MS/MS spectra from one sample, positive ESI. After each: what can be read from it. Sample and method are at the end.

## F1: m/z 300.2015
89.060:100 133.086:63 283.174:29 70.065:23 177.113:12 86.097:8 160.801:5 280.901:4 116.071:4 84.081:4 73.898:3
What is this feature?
Composition C12H30NO7+; not identified further. Likely class: Organooxygen compounds. Eluted at 1.7 min.

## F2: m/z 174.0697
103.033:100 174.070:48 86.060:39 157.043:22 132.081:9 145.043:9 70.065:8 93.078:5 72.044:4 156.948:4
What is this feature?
Precursor ion composition C6H12N3OS+; no structure assigned. Eluted at 1.7 min.

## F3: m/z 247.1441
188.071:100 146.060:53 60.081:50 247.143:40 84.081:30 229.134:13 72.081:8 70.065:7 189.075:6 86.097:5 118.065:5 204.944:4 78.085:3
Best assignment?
Composition C14H19N2O2+; not identified further. Eluted at 1.2 min.

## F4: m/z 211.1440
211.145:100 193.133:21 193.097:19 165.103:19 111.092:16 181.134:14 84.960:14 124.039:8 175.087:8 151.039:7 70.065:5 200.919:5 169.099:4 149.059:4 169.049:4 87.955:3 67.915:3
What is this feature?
Composition C11H19N2O2+; not identified further. Eluted at 1.7 min.

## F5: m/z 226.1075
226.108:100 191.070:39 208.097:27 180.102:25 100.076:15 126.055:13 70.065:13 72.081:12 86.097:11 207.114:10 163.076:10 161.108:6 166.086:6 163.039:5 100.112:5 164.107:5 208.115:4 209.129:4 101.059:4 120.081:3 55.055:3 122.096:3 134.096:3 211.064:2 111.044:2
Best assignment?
Likely formula C11H15NO4 ([M+H]+, ion C11H16NO4+). Eluted at 1.3 min.

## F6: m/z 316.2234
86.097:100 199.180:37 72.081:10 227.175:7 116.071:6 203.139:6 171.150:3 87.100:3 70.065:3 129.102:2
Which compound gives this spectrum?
Likely formula C15H29N3O4 ([M+H]+, ion C15H30N3O4+). Likely class: Polypeptides. Eluted at 1.8 min.
Possible structures for C15H29N3O4 [M+H]+ (probability): Ile-Ile-Ala, CCC(C)C(N)C(=O)NC(C(=O)NC(C)C(=O)O)C(C)CC (0.09); Leu-Leu-Ala, CC(C)CC(N)C(=O)NC(CC(C)C)C(=O)NC(C)C(=O)O (0.06); Ile-Leu-Ala, CCC(C)C(N)C(=O)NC(CC(C)C)C(=O)NC(C)C(=O)O (0.06); Leu-Ile-Ala, CCC(C)C(NC(=O)C(N)CC(C)C)C(=O)NC(C)C(=O)O (0.05); something else (0.74)

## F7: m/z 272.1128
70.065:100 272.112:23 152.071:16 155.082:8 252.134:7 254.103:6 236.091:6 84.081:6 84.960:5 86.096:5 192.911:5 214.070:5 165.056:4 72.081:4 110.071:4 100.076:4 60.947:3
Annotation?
Tentative composition C12H18NO6+. Eluted at 1.4 min.

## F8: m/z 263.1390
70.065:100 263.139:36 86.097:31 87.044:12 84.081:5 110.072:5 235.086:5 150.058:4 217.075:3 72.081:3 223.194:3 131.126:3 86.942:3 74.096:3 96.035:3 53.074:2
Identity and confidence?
Composition C14H19N2O3+; not identified further. May be an in-source fragment. Eluted at 1.2 min.

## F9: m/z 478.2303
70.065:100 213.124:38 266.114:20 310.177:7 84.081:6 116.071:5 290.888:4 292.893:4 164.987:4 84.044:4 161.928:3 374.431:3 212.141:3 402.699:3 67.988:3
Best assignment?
Likely formula C22H31N5O7 ([M+H]+, ion C22H32N5O7+). Eluted at 1.5 min.
Possible structures for C22H31N5O7 [M+H]+ (probability): O=C1CCC(C(=O)NCC(=O)N2CCCC2C(=O)N2CCCC2C(=O)N2CCCC2C(=O)O)N1 (in silico) (0.20); something else (0.80)

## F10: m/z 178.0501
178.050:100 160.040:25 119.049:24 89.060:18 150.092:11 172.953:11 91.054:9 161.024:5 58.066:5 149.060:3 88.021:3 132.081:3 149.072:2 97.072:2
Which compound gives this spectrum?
Composition C9H8NO3+; not identified further. Eluted at 1.8 min.

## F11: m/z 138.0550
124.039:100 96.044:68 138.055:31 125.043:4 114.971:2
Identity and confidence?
Composition C7H8NO2+; not identified further. Likely class: Pyridines and derivatives. Eluted at 1.5 min.

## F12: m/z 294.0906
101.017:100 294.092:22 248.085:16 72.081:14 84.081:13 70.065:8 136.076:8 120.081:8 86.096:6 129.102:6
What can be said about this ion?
Likely formula C13H15N3O3S ([M+H]+, ion C13H16N3O3S+). Eluted at 1.5 min.
Possible structures for C13H15N3O3S [M+H]+ (probability): NC1=NC(C(=O)NC(Cc2ccccc2)C(=O)O)CS1 (in silico) (0.21); something else (0.79)

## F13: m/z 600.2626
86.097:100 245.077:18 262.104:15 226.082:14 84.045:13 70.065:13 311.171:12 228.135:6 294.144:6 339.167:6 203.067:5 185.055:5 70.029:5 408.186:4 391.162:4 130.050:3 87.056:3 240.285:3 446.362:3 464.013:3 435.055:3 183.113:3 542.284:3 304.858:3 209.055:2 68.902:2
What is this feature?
Likely formula C24H37N7O11 ([M+H]+, ion C24H38N7O11+). Eluted at 1.6 min.

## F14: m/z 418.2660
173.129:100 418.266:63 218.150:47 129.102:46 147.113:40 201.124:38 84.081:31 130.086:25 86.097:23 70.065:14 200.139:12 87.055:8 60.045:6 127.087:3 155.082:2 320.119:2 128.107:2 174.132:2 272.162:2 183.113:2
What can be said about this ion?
Likely formula C18H35N5O6 ([M+H]+, ion C18H36N5O6+). Likely class: Polypeptides. Eluted at 1.3 min.

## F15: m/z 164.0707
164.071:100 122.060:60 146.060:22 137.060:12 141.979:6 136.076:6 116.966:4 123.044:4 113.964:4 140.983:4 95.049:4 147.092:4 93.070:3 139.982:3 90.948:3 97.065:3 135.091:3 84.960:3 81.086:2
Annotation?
Composition C9H10NO2+; not identified further. Eluted at 1.6 min.

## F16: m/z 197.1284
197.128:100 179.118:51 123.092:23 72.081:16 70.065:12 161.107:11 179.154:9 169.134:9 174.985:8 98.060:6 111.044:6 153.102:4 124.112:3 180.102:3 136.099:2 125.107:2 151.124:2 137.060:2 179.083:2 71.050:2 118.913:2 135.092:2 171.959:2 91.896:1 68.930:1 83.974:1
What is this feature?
Likely formula C10H16N2O2 ([M+H]+, ion C10H17N2O2+). Eluted at 1.6 min.

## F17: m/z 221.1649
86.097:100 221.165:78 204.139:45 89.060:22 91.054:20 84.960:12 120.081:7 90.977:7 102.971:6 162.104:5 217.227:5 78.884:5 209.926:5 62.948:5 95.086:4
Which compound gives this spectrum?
Likely formula C13H20N2O ([M+H]+, ion C13H21N2O+). Likely class: Benzene and substituted derivatives. Eluted at 1.7 min.
Possible structures for C13H20N2O [M+H]+ (probability): N-(5-aminopentyl)-2-phenylacetamide, NCCCCCNC(=O)Cc1ccccc1 (in silico) (0.23); something else (0.77)

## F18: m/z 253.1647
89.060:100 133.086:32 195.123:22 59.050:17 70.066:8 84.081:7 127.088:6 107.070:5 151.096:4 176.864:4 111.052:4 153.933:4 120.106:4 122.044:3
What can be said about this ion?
Likely formula C11H24O6 ([M+H]+, ion C11H25O6+). Likely class: Organooxygen compounds. Eluted at 1.8 min.
Possible structures for C11H24O6 [M+H]+ (probability): CC(CO)OCCOCCOCCOCCO (in silico) (0.11); something else (0.89)

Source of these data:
Source: Homo sapiens
MS platform: Q Exactive
Study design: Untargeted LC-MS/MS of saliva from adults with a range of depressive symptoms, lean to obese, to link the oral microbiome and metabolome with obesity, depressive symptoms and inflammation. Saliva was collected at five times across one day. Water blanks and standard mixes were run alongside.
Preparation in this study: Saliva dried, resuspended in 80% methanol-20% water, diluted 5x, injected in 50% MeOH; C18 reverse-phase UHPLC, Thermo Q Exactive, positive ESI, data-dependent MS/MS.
Sample: extract: 80% methanol; time: waking; material: saliva
Dataset: SEED - Saliva Dataset
Keywords: saliva, human, SEED
Accession: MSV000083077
